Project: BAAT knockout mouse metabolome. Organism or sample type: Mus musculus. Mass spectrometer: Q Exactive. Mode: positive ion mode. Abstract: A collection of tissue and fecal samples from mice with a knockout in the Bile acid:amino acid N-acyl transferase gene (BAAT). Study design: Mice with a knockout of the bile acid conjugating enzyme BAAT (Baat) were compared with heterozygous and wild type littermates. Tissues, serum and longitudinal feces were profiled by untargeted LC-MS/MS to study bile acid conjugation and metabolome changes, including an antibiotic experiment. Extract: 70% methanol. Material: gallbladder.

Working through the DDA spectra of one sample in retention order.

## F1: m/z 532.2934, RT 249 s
496.2726/171 <C26H42NO6S+ (loss of 2 H2O)>
478.2597/254
460.2488/312 <C23H40O7S+•>
448.2516/107 <C25H38NO4S+ (loss of CH8O4)>
335.2364/129 <C24H31O+>
159.1169/166 <C12H15+>
157.1012/102 <C12H13+>
145.1011/159 <C11H13+>
133.1013/94 <C10H13+>
126.0219/1000 <C2H8NO3S+>
86.0963/192 <C5H12N+>
84.0808/153 <C5H10N+>
72.0807/140 <C4H10N+>
70.0652/251 <C4H8N+>
Annotation: C26H46NO8S+; most likely C26H45NO8S as [M+H]+. No structure assigned. Estimated probability 0.96.
Chance of each structure for C26H45NO8S [M+H]+: CC(CCC(=O)NCCS(=O)(=O)O)C1CCC2(O)C3C(O)CC4CC(O)CC(O)C4(C)C3CCC12C, p=13%; CC(CC(O)C(=O)NCCS(=O)(=O)O)C1CC(O)C2C3C(O)CC4CC(O)CCC4(C)C3CCC12C, p=5%; CC(CCC(=O)NCCS(=O)(=O)O)C1CCC2C3C(O)C(O)C4CC(O)CCC4(C)C3CCC12CO (in silico), p=5%; not listed, p=77%

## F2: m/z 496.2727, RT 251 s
496.2730/130 <C26H42NO6S+ (precursor)>
478.2621/147 <C26H40NO5S+ (loss of H2O)>
460.2516/114 <C26H38NO4S+ (loss of 2 H2O)>
353.2469/92 <C24H33O2+>
335.2357/86 <C24H31O+>
171.1163/53 <C13H15+>
159.1173/77 <C12H15+>
157.1013/55 <C12H13+>
147.1168/66 <C11H15+>
145.1015/81 <C11H13+>
126.0219/1000 <C2H8NO3S+>
119.0856/61 <C9H11+>
108.0113/80 <C2H6NO2S+>
95.0854/67 <C7H11+>
Annotation: The ion is C26H42NO6S+. Likely class: Steroids and steroid derivatives. Estimated probability 1.00.

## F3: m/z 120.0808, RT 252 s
120.0807/1000 <C8H10N+ (precursor)>
103.0541/315 <C8H7+ (loss of NH3)>
95.0491/24
93.0698/86 <C7H9+ (loss of HCN)>
91.0689/32
91.0641/21
91.0541/49 <C7H7+ (loss of CH3N)>
Annotation: The ion is C8H10N+. Possibly formed in the source. Estimated probability 1.00.

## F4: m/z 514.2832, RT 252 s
496.2727/236 <C26H42NO6S+ (loss of H2O)>
478.2607/436 <C26H40NO5S+ (loss of 2 H2O)>
460.2493/211 <C23H40O7S+•>
353.2466/178 <C24H33O2+>
335.2362/130 <C24H31O+>
145.1009/85 <C11H13+>
143.0854/92 <C11H11+>
126.0219/1000 <C2H8NO3S+>
108.0114/123 <C2H6NO2S+>
105.0700/114 <C8H9+>
95.0855/79 <C7H11+>
93.0700/90 <C7H9+>
86.0963/91 <C5H12N+>
70.0652/198 <C4H8N+>
Annotation: C26H44NO7S+; most likely C26H43NO7S as [M+H]+. No structure assigned. Estimated probability 0.92.
Chance of each structure for C26H43NO7S [M+H]+: 7-oxo-taurodeoxycholate, CC(CCC(=O)NCCS(=O)(=O)O)C1CCC2C3C(=O)CC4CC(O)CCC4(C)C3CC(O)C12C, p=7%; CC(CCC(=O)NCCS(=O)(=O)O)C1CCC2C3C(=O)C(O)C4CC(O)CCC4(C)C3CCC12C (in silico), p=6%; not listed, p=87%

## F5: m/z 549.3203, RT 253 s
496.2730/375 <C26H42NO6S+ (loss of 2 H2O + NH3)>
478.2620/646 <C26H40NO5S+ (loss of H9NO3)>
460.2498/376 <C26H38NO4S+ (loss of H11NO4)>
353.2466/125
335.2358/210
211.1481/84 <C16H19+>
197.1316/80 <C15H17+>
159.1167/83 <C12H15+>
157.1012/87 <C12H13+>
147.1166/85 <C11H15+>
145.1011/111 <C11H13+>
126.0219/1000 <C2H8NO3S+>
105.0698/77 <C8H9+>
95.0856/75 <C7H11+>
Annotation: C26H49N2O8S+; most likely C26H45NO8S as [M+NH4]+. No structure assigned. Likely class: Steroids and steroid derivatives. Estimated probability 0.84.
Chance of each structure for C26H45NO8S [M+NH4]+: CC(CCC(=O)NCCS(=O)(=O)O)C1CCC2(O)C3C(O)CC4CC(O)CC(O)C4(C)C3CCC12C, p=7%; CC(CCC(=O)NCCS(=O)(=O)O)C1CCC2C3C(O)CC4C(O)C(O)CCC4(C)C3CC(O)C12C, p=4%; not listed, p=89%
